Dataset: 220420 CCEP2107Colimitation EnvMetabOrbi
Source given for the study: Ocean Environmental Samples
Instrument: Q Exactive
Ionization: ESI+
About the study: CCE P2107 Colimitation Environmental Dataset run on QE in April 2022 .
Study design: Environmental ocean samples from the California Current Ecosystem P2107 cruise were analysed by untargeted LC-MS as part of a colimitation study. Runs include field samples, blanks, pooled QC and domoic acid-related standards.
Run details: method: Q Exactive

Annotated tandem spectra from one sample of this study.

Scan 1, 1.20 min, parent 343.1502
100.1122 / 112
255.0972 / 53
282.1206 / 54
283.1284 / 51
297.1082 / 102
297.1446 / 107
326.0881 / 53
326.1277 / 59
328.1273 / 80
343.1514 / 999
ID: C15H23N2O7+; most likely C15H22N2O7 as [M+H]+. No structure assigned. Likely class: Carboxylic acids and derivatives. (p = 0.92).
Assigned peaks: 100.1122 = C6H14N+; 255.0972 = C11H15N2O5+ (loss of C4H8O2); 282.1206 = C13H18N2O5+•; 283.1284 = C13H19N2O5+ (loss of C2H4O2); 297.1082 = C13H17N2O6+ (loss of C2H6O); 297.1446 = C14H21N2O5+ (loss of CH2O2); 328.1273 = C14H20N2O7+•; 343.1514 = C15H23N2O7+ (precursor)

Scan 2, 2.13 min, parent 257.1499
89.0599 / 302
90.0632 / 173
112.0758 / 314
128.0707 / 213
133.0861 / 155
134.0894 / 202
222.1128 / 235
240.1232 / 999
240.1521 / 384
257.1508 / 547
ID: Composition C12H21N2O4+; not identified further. (p = 0.97).
Assigned peaks: 89.0599 = C4H9O2+; 112.0758 = C6H10NO+; 128.0707 = C6H10NO2+; 222.1128 = C12H16NO3+ (loss of H2O + NH3); 240.1232 = C12H18NO4+ (loss of NH3); 257.1508 = C12H21N2O4+ (precursor)

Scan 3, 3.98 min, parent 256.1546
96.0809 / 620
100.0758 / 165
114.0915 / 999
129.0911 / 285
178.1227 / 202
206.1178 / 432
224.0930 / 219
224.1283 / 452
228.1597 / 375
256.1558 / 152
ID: Composition C13H22NO4+; not identified further. (p = 0.99).
Assigned peaks: 96.0809 = C6H10N+; 100.0758 = C5H10NO+; 114.0915 = C6H12NO+; 129.0911 = C7H13O2+; 178.1227 = C11H16NO+ (loss of C2H6O3); 206.1178 = C12H16NO2+ (loss of CH6O2); 224.1283 = C12H18NO3+ (loss of CH4O); 228.1597 = C12H22NO3+ (loss of CO); 256.1558 = C13H22NO4+ (precursor)

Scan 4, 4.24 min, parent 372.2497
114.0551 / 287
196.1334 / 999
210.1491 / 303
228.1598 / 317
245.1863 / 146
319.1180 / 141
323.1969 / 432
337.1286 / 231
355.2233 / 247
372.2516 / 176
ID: C18H34N3O5+; most likely C18H33N3O5 as [M+H]+. No structure assigned. (p = 0.92).
Assigned peaks: 114.0551 = C5H8NO2+; 196.1334 = C11H18NO2+; 210.1491 = C12H20NO2+; 228.1598 = C12H22NO3+; 245.1863 = C12H25N2O3+; 323.1969 = C17H27N2O4+ (loss of CH7NO); 355.2233 = C18H31N2O5+ (loss of NH3); 372.2516 = C18H34N3O5+ (precursor)

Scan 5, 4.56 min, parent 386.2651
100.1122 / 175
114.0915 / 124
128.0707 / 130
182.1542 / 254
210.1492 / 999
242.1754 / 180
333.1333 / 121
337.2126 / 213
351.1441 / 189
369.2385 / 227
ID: C19H36N3O5+; most likely C19H35N3O5 as [M+H]+. No structure assigned. (p = 0.76).
Assigned peaks: 100.1122 = C6H14N+; 114.0915 = C6H12NO+; 128.0707 = C6H10NO2+; 182.1542 = C11H20NO+; 210.1492 = C12H20NO2+; 242.1754 = C13H24NO3+; 337.2126 = C18H29N2O4+ (loss of CH7NO); 369.2385 = C19H33N2O5+ (loss of NH3)

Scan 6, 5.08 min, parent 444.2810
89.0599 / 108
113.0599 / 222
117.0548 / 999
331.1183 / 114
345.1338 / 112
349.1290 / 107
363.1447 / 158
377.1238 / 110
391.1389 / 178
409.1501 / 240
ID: C19H42NO10+; most likely C19H38O10 as [M+NH4]+. No structure assigned. (p = 0.98).
Assigned peaks: 89.0599 = C4H9O2+; 113.0599 = C6H9O2+; 117.0548 = C5H9O3+

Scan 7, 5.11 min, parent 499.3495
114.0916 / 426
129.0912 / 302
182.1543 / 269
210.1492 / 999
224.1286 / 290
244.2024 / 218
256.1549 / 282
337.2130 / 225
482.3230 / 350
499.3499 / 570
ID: C25H47N4O6+; most likely C25H46N4O6 as [M+H]+. No structure assigned. Likely class: Fatty Acyls. (p = 1.00).
Assigned peaks: 114.0916 = C6H12NO+; 129.0912 = C7H13O2+; 182.1543 = C11H20NO+; 210.1492 = C12H20NO2+; 224.1286 = C12H18NO3+; 244.2024 = C12H26N3O2+; 256.1549 = C13H22NO4+; 337.2130 = C18H29N2O4+; 482.3230 = C25H44N3O6+ (loss of NH3); 499.3499 = C25H47N4O6+ (precursor)

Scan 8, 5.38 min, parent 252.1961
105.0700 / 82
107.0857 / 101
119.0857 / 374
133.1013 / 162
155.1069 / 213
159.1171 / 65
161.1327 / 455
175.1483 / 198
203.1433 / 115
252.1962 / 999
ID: Composition C15H26NO2+; not identified further. (p = 1.00).
Assigned peaks: 105.0700 = C8H9+; 107.0857 = C8H11+; 119.0857 = C9H11+; 155.1069 = C9H15O2+ (loss of C6H11N); 159.1171 = C12H15+ (loss of C3H11NO2); 161.1327 = C12H17+ (loss of C3H9NO2); 175.1483 = C13H19+ (loss of C2H7NO2); 203.1433 = C14H19O+ (loss of CH7NO); 252.1962 = C15H26NO2+ (precursor)

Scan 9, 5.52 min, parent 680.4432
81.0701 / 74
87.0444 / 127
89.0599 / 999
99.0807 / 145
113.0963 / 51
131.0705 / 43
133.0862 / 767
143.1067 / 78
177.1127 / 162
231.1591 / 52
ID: C30H66NO15+; most likely C30H62O15 as [M+NH4]+. No structure assigned. (p = 0.96).
Chance of each structure for C30H62O15 [M+NH4]+: CCC(COCCOCCOCCOCCO)(COCCOCCOCCOCCO)COCCOCCOCCOCCO (in silico) (10%); OCCOCCOCCOCCOCCOCCOCCCCOCCOCCOCCOCCOCCOCCOCCO (4%); other (86%)
Assigned peaks: 81.0701 = C6H9+; 87.0444 = C4H7O2+; 89.0599 = C4H9O2+; 99.0807 = C6H11O+; 113.0963 = C7H13O+; 131.0705 = C6H11O3+; 143.1067 = C8H15O2+; 177.1127 = C8H17O4+; 231.1591 = C12H23O4+

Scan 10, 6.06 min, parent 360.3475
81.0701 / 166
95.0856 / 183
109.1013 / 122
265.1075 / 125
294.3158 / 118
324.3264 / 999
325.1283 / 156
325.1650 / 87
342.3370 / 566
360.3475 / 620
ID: C21H46NO3+; most likely C21H45NO3 as [M+H]+. No structure assigned. (p = 0.97).
Assigned peaks: 81.0701 = C6H9+; 95.0856 = C7H11+; 109.1013 = C8H13+; 294.3158 = C20H40N+ (loss of CH6O3); 324.3264 = C21H42NO+ (loss of 2 H2O); 342.3370 = C21H44NO2+ (loss of H2O); 360.3475 = C21H46NO3+ (precursor)

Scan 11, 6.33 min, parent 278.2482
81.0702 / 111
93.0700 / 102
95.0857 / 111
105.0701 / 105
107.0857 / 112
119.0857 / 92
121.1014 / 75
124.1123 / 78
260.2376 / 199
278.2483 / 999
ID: Composition C18H32NO+; not identified further. (p = 1.00).
Assigned peaks: 81.0702 = C6H9+; 93.0700 = C7H9+; 95.0857 = C7H11+; 105.0701 = C8H9+; 107.0857 = C8H11+; 119.0857 = C9H11+; 121.1014 = C9H13+; 124.1123 = C8H14N+; 260.2376 = C18H30N+ (loss of H2O); 278.2483 = C18H32NO+ (precursor)

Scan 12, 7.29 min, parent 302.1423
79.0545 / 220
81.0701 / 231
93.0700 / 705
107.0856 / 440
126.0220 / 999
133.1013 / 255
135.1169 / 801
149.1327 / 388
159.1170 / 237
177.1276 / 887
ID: Composition C14H24NO4S+; not identified further. (p = 0.99).
Assigned peaks: 79.0545 = C6H7+; 81.0701 = C6H9+; 93.0700 = C7H9+; 107.0856 = C8H11+; 126.0220 = C2H8NO3S+; 135.1169 = C10H15+; 149.1327 = C11H17+; 159.1170 = C12H15+; 177.1276 = C12H17O+

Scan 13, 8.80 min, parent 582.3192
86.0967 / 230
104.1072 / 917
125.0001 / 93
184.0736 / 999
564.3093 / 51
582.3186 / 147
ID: Ion formula probably C30H49NO8P+. Likely class: Glycerophospholipids. (p = 0.76).
Assigned peaks: 86.0967 = C5H12N+; 104.1072 = C5H14NO+; 125.0001 = C2H6O4P+; 184.0736 = C5H15NO4P+; 564.3093 = C30H47NO7P+ (loss of H2O); 582.3186 = C30H49NO8P+ (precursor)

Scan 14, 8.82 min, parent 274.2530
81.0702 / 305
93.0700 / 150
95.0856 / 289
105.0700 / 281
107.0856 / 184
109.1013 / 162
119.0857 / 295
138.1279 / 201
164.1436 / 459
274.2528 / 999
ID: Composition C19H32N+; not identified further. (p = 0.98).
Assigned peaks: 81.0702 = C6H9+; 93.0700 = C7H9+; 95.0856 = C7H11+; 105.0700 = C8H9+; 107.0856 = C8H11+; 109.1013 = C8H13+; 119.0857 = C9H11+; 138.1279 = C9H16N+; 164.1436 = C11H18N+; 274.2528 = C19H32N+ (precursor)

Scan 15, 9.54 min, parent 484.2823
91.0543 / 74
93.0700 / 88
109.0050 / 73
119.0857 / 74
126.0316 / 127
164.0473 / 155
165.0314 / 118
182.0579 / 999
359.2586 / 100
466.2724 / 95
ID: Formula only (level 4): C25H42NO6P, [M+H]+.
Assigned peaks: 91.0543 = C7H7+; 93.0700 = C7H9+; 109.0050 = C2H6O3P+; 119.0857 = C9H11+; 126.0316 = C2H9NO3P+; 164.0473 = C5H11NO3P+; 165.0314 = C5H10O4P+; 182.0579 = C5H13NO4P+; 359.2586 = C23H35O3+; 466.2724 = C25H41NO5P+ (loss of H2O)

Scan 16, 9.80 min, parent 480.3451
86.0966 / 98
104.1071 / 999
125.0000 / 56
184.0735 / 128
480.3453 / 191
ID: Composition C24H51NO6P+; not identified further. Likely class: Glycerophospholipids. (p = 1.00).
Assigned peaks: 86.0966 = C5H12N+; 104.1071 = C5H14NO+; 125.0000 = C2H6O4P+; 184.0735 = C5H15NO4P+; 480.3453 = C24H51NO6P+ (precursor)

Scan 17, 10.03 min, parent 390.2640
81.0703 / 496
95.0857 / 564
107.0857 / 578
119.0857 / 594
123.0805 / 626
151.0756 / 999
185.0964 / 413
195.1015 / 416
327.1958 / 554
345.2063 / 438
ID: Composition C23H36NO4+; not identified further. (p = 0.99).
Assigned peaks: 81.0703 = C6H9+; 95.0857 = C7H11+; 107.0857 = C8H11+; 119.0857 = C9H11+; 123.0805 = C8H11O+; 151.0756 = C9H11O2+; 185.0964 = C13H13O+; 195.1015 = C11H15O3+; 327.1958 = C21H27O3+ (loss of C2H9NO); 345.2063 = C21H29O4+ (loss of C2H7N)

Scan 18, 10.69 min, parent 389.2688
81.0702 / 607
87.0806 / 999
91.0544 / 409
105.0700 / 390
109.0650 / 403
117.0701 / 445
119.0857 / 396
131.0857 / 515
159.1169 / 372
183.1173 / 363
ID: Composition C24H37O4+; not identified further. (p = 1.00).
Assigned peaks: 81.0702 = C6H9+; 87.0806 = C5H11O+; 91.0544 = C7H7+; 105.0700 = C8H9+; 109.0650 = C7H9O+; 117.0701 = C9H9+; 119.0857 = C9H11+; 131.0857 = C10H11+; 159.1169 = C12H15+; 183.1173 = C14H15+

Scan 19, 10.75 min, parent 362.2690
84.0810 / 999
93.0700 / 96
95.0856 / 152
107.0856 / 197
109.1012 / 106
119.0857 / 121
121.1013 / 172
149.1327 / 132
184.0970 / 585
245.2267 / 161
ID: Composition C22H36NO3+; not identified further. (p = 0.99).
Assigned peaks: 84.0810 = C5H10N+; 93.0700 = C7H9+; 95.0856 = C7H11+; 107.0856 = C8H11+; 109.1012 = C8H13+; 119.0857 = C9H11+; 121.1013 = C9H13+; 149.1327 = C11H17+; 184.0970 = C9H14NO3+; 245.2267 = C18H29+
